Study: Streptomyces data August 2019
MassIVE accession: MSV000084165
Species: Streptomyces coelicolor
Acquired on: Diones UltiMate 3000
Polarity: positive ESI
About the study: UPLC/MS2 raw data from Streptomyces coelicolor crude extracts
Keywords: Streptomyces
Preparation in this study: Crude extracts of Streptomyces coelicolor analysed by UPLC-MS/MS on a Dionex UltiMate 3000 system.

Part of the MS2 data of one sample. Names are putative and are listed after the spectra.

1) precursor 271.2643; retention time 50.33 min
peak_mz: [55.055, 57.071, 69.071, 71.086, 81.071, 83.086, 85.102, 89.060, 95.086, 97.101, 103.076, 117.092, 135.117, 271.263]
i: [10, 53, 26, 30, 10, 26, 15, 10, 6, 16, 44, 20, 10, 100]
assignment: ["C4H7+", "C4H9+", "C5H9+", "C5H11+", "C6H9+", "C6H11+", "C6H13+", null, "C7H11+", "C7H13+", "C5H11O2+", "C6H13O2+", "C10H15+", "precursor"]
2) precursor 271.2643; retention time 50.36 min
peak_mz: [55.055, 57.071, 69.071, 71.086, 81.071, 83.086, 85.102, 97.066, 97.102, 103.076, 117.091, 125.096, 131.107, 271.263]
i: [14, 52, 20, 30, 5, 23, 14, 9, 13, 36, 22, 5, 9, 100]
assignment: ["C4H7+", "C4H9+", "C5H9+", "C5H11+", "C6H9+", "C6H11+", "C6H13+", "C6H9O+", "C7H13+", "C5H11O2+", "C6H13O2+", "C8H13O+", "C7H15O2+", "precursor"]
3) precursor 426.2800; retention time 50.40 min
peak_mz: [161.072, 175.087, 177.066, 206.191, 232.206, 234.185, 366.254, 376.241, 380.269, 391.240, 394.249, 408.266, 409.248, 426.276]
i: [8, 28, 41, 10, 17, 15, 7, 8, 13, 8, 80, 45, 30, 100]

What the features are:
1 (271.2643): Ion C17H35O2+, likely [M+H]+ of C17H34O2; structure open. Class: Fatty Acyls.
Possible structures for C17H34O2 [M+H]+ (probability): Methyl hexadecanoate, CCCCCCCCCCCCCCCC(=O)OC 0.38 | something else 0.62
2 (271.2643): Ion C17H35O2+, likely [M+H]+ of C17H34O2; structure open. Class: Fatty Acyls.
Possible structures for C17H34O2 [M+H]+ (probability): Methyl hexadecanoate, CCCCCCCCCCCCCCCC(=O)OC 0.38 | something else 0.62
3 (426.2800): Not annotated.
